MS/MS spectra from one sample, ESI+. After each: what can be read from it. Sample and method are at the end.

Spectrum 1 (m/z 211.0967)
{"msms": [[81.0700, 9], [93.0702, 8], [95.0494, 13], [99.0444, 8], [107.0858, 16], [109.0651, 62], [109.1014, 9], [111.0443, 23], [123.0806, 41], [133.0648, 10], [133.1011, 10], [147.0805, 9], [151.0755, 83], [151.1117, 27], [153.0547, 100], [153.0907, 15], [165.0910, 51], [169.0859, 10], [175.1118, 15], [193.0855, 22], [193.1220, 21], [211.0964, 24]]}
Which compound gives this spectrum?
Ion formula C11H15O4+; adduct and structure open. It comes off at 3.2 min.
Fragment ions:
211.0964 C11H15O4+ precursor
193.0855 C11H13O3+
169.0859 C9H13O3+
165.0910 C10H13O2+
153.0907 C9H13O2+
153.0547 C8H9O3+
151.0755 C9H11O2+
147.0805 C10H11O+
133.1011 C10H13+
133.0648 C9H9O+
111.0443 C6H7O2+
109.1014 C8H13+
109.0651 C7H9O+
107.0858 C8H11+
99.0444 C5H7O2+
95.0494 C6H7O+
93.0702 C7H9+
81.0700 C6H9+

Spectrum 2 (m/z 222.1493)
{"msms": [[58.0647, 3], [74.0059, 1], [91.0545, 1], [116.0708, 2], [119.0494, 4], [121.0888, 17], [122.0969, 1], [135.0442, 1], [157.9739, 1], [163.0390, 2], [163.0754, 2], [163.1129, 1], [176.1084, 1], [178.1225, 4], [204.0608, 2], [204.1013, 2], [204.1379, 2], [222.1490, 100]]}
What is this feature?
Ion formula C13H20NO2+; adduct and structure open. It comes off at 3.2 min.
Fragment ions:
222.1490 C13H20NO2+ precursor
204.1379 C13H18NO+
178.1225 C11H16NO+
163.0754 C10H11O2+
135.0442 C8H7O2+
122.0969 C8H12N+
121.0888 C8H11N+•
119.0494 C8H7O+
116.0708 C5H10NO2+
91.0545 C7H7+
58.0647 C3H8N+

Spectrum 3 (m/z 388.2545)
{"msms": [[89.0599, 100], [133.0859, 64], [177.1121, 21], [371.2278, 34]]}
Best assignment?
Octaethylene glycol, OCCOCCOCCOCCOCCOCCOCCOCCO; C16H34O9, [M+NH4]+. No standard was run. It comes off at 3.2 min.
Structure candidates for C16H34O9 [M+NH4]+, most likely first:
Octaethylene glycol, OCCOCCOCCOCCOCCOCCOCCOCCO (0.92)
other (0.08)
Fragment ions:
371.2278 C16H35O9+
177.1121 C8H17O4+
133.0859 C6H13O3+
89.0599 C4H9O2+

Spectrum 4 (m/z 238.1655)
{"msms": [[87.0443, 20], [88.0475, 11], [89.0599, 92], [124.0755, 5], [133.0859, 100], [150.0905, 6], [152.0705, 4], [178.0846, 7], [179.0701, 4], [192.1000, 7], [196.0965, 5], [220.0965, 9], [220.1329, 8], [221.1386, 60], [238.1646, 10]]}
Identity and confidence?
Ion formula C10H24NO5+; adduct and structure open. Class: Organooxygen compounds. It comes off at 3.1 min.
Fragment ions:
238.1646 C10H24NO5+ precursor
221.1386 C10H21O5+
150.0905 C9H12NO+
133.0859 C6H13O3+
89.0599 C4H9O2+
87.0443 C4H7O2+

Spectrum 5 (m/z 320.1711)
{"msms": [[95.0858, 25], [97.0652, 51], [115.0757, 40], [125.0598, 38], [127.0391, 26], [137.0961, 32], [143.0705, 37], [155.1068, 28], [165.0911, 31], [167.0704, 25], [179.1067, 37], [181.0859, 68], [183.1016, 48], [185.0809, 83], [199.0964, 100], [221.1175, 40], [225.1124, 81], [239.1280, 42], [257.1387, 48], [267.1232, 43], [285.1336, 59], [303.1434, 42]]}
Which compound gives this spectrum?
Ion formula C14H26NO7+; adduct and structure open. It comes off at 3.0 min.
Fragment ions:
303.1434 C14H23O7+
285.1336 C14H21O6+
267.1232 C14H19O5+
257.1387 C13H21O5+
239.1280 C13H19O4+
225.1124 C12H17O4+
221.1175 C13H17O3+
199.0964 C10H15O4+
185.0809 C9H13O4+
183.1016 C10H15O3+
179.1067 C11H15O2+
167.0704 C9H11O3+
165.0911 C10H13O2+
155.1068 C9H15O2+
143.0705 C7H11O3+
137.0961 C9H13O+
127.0391 C6H7O3+
125.0598 C7H9O2+
115.0757 C6H11O2+
97.0652 C6H9O+
95.0858 C7H11+

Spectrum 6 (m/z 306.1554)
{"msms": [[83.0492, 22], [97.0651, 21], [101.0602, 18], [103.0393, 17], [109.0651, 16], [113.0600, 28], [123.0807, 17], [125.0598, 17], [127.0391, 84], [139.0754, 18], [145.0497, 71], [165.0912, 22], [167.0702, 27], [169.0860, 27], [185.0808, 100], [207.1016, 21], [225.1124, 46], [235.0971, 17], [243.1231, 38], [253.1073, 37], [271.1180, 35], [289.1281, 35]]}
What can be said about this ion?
Likely formula C13H20O7 ([M+NH4]+, ion C13H24NO7+). It comes off at 2.9 min.
Fragment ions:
289.1281 C13H21O7+
271.1180 C13H19O6+
253.1073 C13H17O5+
243.1231 C12H19O5+
235.0971 C13H15O4+
225.1124 C12H17O4+
207.1016 C12H15O3+
185.0808 C9H13O4+
169.0860 C9H13O3+
167.0702 C9H11O3+
165.0912 C10H13O2+
145.0497 C6H9O4+
139.0754 C8H11O2+
127.0391 C6H7O3+
125.0598 C7H9O2+
113.0600 C6H9O2+
109.0651 C7H9O+
103.0393 C4H7O3+
101.0602 C5H9O2+
97.0651 C6H9O+
83.0492 C5H7O+

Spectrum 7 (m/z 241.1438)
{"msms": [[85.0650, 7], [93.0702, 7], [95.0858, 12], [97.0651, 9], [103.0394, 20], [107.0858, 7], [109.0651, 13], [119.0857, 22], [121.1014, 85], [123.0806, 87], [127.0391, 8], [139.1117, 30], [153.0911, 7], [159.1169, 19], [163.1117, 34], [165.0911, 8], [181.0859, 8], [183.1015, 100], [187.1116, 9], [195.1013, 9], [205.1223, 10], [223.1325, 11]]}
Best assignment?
Likely formula C13H20O4 ([M+H]+, ion C13H21O4+). It comes off at 3.3 min.
Fragment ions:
223.1325 C13H19O3+
205.1223 C13H17O2+
195.1013 C11H15O3+
187.1116 C13H15O+
183.1015 C10H15O3+
181.0859 C10H13O3+
165.0911 C10H13O2+
163.1117 C11H15O+
159.1169 C12H15+
153.0911 C9H13O2+
139.1117 C9H15O+
127.0391 C6H7O3+
121.1014 C9H13+
119.0857 C9H11+
109.0651 C7H9O+
107.0858 C8H11+
103.0394 C4H7O3+
97.0651 C6H9O+
95.0858 C7H11+
93.0702 C7H9+
85.0650 C5H9O+

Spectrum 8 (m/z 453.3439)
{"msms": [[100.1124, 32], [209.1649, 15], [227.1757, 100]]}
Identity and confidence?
Ion formula C24H45N4O4+; adduct and structure open. It comes off at 3.0 min.
Fragment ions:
227.1757 C12H23N2O2+
209.1649 C12H21N2O+
100.1124 C6H14N+

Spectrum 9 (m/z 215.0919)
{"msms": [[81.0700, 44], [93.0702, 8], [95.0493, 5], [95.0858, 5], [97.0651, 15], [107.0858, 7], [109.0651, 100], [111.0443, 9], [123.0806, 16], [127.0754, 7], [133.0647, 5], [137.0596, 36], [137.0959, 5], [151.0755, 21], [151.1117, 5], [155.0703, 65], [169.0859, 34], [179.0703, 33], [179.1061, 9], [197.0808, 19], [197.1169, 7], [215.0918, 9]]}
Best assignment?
Likely formula C10H14O5 ([M+H]+, ion C10H15O5+). It comes off at 3.2 min.
Fragment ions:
215.0918 C10H15O5+ precursor
197.0808 C10H13O4+
179.0703 C10H11O3+
169.0859 C9H13O3+
155.0703 C8H11O3+
151.0755 C9H11O2+
137.0959 C9H13O+
137.0596 C8H9O2+
133.0647 C9H9O+
127.0754 C7H11O2+
111.0443 C6H7O2+
109.0651 C7H9O+
107.0858 C8H11+
97.0651 C6H9O+
95.0858 C7H11+
95.0493 C6H7O+
93.0702 C7H9+
81.0700 C6H9+

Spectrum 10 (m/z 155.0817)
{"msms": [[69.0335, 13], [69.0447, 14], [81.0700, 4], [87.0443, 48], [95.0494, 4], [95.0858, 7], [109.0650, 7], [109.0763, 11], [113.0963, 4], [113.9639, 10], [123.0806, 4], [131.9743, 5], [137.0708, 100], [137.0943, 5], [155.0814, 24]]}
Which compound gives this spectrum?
Likely formula C7H10N2O2 ([M+H]+, ion C7H11N2O2+). It comes off at 3.1 min.
Structure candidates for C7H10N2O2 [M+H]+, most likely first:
4-pyrazol-1-ylbutanoic acid, O=C(O)CCCn1cccn1 (0.45)
other (0.55)
Fragment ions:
155.0814 C7H11N2O2+ precursor
137.0708 C7H9N2O+
109.0763 C6H9N2+
95.0494 C6H7O+
87.0443 C4H7O2+
81.0700 C6H9+
69.0447 C3H5N2+
69.0335 C4H5O+

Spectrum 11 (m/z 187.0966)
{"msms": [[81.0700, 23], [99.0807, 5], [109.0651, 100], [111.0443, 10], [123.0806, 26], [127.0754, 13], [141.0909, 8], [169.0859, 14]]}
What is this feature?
Ion formula C9H15O4+; adduct and structure open. It comes off at 3.2 min.
Fragment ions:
169.0859 C9H13O3+
141.0909 C8H13O2+
127.0754 C7H11O2+
111.0443 C6H7O2+
109.0651 C7H9O+
99.0807 C6H11O+
81.0700 C6H9+

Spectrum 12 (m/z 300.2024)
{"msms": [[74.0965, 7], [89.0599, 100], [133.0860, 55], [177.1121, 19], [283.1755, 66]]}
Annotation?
Hexaethylene glycol, OCCOCCOCCOCCOCCOCCO; C12H26O7, [M+NH4]+. No standard was run. Class: Organooxygen compounds. It comes off at 2.9 min.
Structure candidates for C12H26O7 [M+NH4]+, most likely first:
Hexaethylene glycol, OCCOCCOCCOCCOCCOCCO (0.94)
other (0.06)
Fragment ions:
283.1755 C12H27O7+
133.0860 C6H13O3+
89.0599 C4H9O2+

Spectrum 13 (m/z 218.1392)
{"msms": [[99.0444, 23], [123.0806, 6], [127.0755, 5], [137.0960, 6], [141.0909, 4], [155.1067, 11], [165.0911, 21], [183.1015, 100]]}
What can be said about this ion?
Likely formula C10H16O4 ([M+NH4]+, ion C10H20NO4+). It comes off at 3.2 min.
Structure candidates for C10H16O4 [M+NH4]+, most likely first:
6,9-dioxo-decanoic acid, CC(=O)CCC(=O)CCCCC(=O)O (0.18)
other (0.82)
Fragment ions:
183.1015 C10H15O3+
165.0911 C10H13O2+
155.1067 C9H15O2+
141.0909 C8H13O2+
137.0960 C9H13O+
127.0755 C7H11O2+
99.0444 C5H7O2+

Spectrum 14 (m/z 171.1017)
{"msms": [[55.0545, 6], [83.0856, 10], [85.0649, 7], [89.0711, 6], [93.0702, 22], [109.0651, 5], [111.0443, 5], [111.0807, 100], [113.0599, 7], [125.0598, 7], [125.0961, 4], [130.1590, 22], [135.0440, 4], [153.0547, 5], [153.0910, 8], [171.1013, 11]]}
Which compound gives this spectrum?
Ion formula C9H15O3+; adduct and structure open. It comes off at 2.9 min.
Fragment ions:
171.1013 C9H15O3+ precursor
153.0910 C9H13O2+
125.0961 C8H13O+
125.0598 C7H9O2+
113.0599 C6H9O2+
111.0807 C7H11O+
111.0443 C6H7O2+
109.0651 C7H9O+
93.0702 C7H9+
85.0649 C5H9O+
83.0856 C6H11+
55.0545 C4H7+

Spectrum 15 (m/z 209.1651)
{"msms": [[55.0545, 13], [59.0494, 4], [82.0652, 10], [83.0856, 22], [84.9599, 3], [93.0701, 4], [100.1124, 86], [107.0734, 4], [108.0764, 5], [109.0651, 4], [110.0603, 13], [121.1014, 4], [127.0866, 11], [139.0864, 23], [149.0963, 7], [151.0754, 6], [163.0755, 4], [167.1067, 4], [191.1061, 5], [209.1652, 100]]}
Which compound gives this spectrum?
Ion formula C12H21N2O+; adduct and structure open. It comes off at 3.0 min.
Fragment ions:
209.1652 C12H21N2O+ precursor
149.0963 C10H13O+
139.0864 C7H11N2O+
127.0866 C6H11N2O+
121.1014 C9H13+
110.0603 C6H8NO+
109.0651 C7H9O+
100.1124 C6H14N+
93.0701 C7H9+
83.0856 C6H11+
82.0652 C5H8N+
59.0494 C3H7O+
55.0545 C4H7+

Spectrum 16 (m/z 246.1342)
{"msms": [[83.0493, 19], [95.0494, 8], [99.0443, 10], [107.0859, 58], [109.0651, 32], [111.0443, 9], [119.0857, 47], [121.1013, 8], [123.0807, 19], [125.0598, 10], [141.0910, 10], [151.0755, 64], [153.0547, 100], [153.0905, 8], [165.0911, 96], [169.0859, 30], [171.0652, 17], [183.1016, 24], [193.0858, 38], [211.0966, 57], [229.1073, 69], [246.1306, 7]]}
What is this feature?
Likely formula C11H16O5 ([M+NH4]+, ion C11H20NO5+). It comes off at 3.2 min.
Fragment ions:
229.1073 C11H17O5+
211.0966 C11H15O4+
193.0858 C11H13O3+
183.1016 C10H15O3+
171.0652 C8H11O4+
169.0859 C9H13O3+
165.0911 C10H13O2+
153.0905 C9H13O2+
153.0547 C8H9O3+
151.0755 C9H11O2+
141.0910 C8H13O2+
125.0598 C7H9O2+
121.1013 C9H13+
119.0857 C9H11+
111.0443 C6H7O2+
109.0651 C7H9O+
107.0859 C8H11+
99.0443 C5H7O2+
95.0494 C6H7O+
83.0493 C5H7O+

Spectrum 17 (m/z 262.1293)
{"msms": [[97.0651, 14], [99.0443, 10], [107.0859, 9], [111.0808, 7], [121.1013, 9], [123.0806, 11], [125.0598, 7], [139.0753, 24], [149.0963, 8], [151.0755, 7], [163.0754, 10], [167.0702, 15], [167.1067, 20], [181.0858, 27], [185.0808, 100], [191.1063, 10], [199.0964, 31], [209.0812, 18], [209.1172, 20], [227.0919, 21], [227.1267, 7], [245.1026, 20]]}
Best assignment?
Ion formula C11H20NO6+; adduct and structure open. It comes off at 2.9 min.
Fragment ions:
245.1026 C11H17O6+
227.0919 C11H15O5+
209.0812 C11H13O4+
199.0964 C10H15O4+
185.0808 C9H13O4+
181.0858 C10H13O3+
167.1067 C10H15O2+
167.0702 C9H11O3+
163.0754 C10H11O2+
151.0755 C9H11O2+
149.0963 C10H13O+
139.0753 C8H11O2+
125.0598 C7H9O2+
121.1013 C9H13+
111.0808 C7H11O+
107.0859 C8H11+
99.0443 C5H7O2+
97.0651 C6H9O+

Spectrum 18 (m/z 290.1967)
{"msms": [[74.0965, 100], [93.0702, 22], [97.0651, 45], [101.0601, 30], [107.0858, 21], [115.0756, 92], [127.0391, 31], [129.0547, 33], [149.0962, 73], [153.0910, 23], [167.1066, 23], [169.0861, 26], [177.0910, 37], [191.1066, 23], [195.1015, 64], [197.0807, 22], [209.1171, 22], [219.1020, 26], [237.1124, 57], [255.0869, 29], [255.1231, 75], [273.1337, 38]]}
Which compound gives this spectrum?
Ion formula C14H28NO5+; adduct and structure open. It comes off at 3.2 min.
Fragment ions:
209.1171 C12H17O3+
195.1015 C11H15O3+
191.1066 C12H15O2+
177.0910 C11H13O2+
153.0910 C9H13O2+
149.0962 C10H13O+
129.0547 C6H9O3+
127.0391 C6H7O3+
115.0756 C6H11O2+
107.0858 C8H11+
101.0601 C5H9O2+
97.0651 C6H9O+
93.0702 C7H9+

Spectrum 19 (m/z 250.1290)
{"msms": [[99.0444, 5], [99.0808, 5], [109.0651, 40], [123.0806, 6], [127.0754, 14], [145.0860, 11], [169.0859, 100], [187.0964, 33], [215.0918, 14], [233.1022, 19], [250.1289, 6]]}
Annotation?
Ion formula C10H20NO6+; adduct and structure open. It comes off at 3.0 min.
Fragment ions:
250.1289 C10H20NO6+ precursor
233.1022 C10H17O6+
215.0918 C10H15O5+
187.0964 C9H15O4+
169.0859 C9H13O3+
145.0860 C7H13O3+
127.0754 C7H11O2+
109.0651 C7H9O+
99.0808 C6H11O+
99.0444 C5H7O2+

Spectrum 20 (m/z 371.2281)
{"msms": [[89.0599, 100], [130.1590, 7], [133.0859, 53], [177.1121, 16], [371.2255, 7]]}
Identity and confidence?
Octaethylene glycol, OCCOCCOCCOCCOCCOCCOCCOCCO; C16H34O9, [M+H]+. No standard was run. Class: Organooxygen compounds. It comes off at 3.2 min.
Structure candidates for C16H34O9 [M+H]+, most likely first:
Octaethylene glycol, OCCOCCOCCOCCOCCOCCOCCOCCO (0.92)
other (0.08)
Fragment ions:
371.2255 C16H35O9+ precursor
177.1121 C8H17O4+
133.0859 C6H13O3+
89.0599 C4H9O2+

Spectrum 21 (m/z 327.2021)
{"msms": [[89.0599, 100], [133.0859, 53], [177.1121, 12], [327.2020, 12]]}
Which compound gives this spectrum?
Ion formula C14H31O8+; adduct and structure open. Class: Organooxygen compounds. It comes off at 3.0 min.
Fragment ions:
327.2020 C14H31O8+ precursor
177.1121 C8H17O4+
133.0859 C6H13O3+
89.0599 C4H9O2+

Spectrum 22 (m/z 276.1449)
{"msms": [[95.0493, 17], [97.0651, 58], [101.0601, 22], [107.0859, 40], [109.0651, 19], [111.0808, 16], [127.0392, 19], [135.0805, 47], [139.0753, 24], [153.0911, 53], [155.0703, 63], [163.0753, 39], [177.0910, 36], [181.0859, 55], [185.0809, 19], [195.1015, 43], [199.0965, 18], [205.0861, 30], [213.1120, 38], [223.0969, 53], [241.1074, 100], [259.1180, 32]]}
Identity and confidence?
Ion formula C12H22NO6+; adduct and structure open. It comes off at 3.0 min.
Fragment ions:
259.1180 C12H19O6+
241.1074 C12H17O5+
223.0969 C12H15O4+
213.1120 C11H17O4+
205.0861 C12H13O3+
199.0965 C10H15O4+
195.1015 C11H15O3+
185.0809 C9H13O4+
181.0859 C10H13O3+
177.0910 C11H13O2+
163.0753 C10H11O2+
155.0703 C8H11O3+
153.0911 C9H13O2+
139.0753 C8H11O2+
135.0805 C9H11O+
127.0392 C6H7O3+
111.0808 C7H11O+
109.0651 C7H9O+
107.0859 C8H11+
101.0601 C5H9O2+
97.0651 C6H9O+
95.0493 C6H7O+

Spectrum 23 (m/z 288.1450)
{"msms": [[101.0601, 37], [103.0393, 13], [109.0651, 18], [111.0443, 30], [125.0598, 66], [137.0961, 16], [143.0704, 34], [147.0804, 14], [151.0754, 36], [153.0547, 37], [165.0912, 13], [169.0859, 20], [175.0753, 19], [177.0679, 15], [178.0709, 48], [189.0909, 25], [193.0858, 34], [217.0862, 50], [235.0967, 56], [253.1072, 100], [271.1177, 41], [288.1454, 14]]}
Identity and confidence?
Ion formula C13H22NO6+; adduct and structure open. It comes off at 3.1 min.
Fragment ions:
288.1454 C13H22NO6+ precursor
271.1177 C13H19O6+
253.1072 C13H17O5+
235.0967 C13H15O4+
217.0862 C13H13O3+
193.0858 C11H13O3+
189.0909 C12H13O2+
178.0709 C6H12NO5+
175.0753 C11H11O2+
169.0859 C9H13O3+
165.0912 C10H13O2+
153.0547 C8H9O3+
151.0754 C9H11O2+
147.0804 C10H11O+
143.0704 C7H11O3+
137.0961 C9H13O+
125.0598 C7H9O2+
111.0443 C6H7O2+
109.0651 C7H9O+
103.0393 C4H7O3+
101.0601 C5H9O2+

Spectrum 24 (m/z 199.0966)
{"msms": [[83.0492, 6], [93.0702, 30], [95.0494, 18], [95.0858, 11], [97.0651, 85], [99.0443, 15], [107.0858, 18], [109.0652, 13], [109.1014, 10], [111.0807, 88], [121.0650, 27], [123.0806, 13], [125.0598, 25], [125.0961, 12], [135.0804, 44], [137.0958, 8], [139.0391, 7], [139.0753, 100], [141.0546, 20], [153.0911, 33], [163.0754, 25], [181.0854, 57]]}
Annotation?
Ion formula C10H15O4+; adduct and structure open. It comes off at 3.0 min.
Fragment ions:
181.0854 C10H13O3+
163.0754 C10H11O2+
153.0911 C9H13O2+
141.0546 C7H9O3+
139.0753 C8H11O2+
139.0391 C7H7O3+
137.0958 C9H13O+
135.0804 C9H11O+
125.0961 C8H13O+
125.0598 C7H9O2+
121.0650 C8H9O+
111.0807 C7H11O+
109.1014 C8H13+
109.0652 C7H9O+
107.0858 C8H11+
99.0443 C5H7O2+
97.0651 C6H9O+
95.0858 C7H11+
95.0494 C6H7O+
93.0702 C7H9+
83.0492 C5H7O+

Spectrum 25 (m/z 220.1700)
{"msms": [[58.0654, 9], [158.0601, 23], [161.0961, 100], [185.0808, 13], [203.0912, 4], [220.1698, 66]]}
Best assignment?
Ion formula C14H22NO+; adduct and structure open. It comes off at 3.0 min.
Fragment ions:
220.1698 C14H22NO+ precursor
161.0961 C11H13O+
58.0654 C3H8N+

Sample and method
Species named by the depositors: Cyanobacteria
Mass spectrometer: Q Exactive
Study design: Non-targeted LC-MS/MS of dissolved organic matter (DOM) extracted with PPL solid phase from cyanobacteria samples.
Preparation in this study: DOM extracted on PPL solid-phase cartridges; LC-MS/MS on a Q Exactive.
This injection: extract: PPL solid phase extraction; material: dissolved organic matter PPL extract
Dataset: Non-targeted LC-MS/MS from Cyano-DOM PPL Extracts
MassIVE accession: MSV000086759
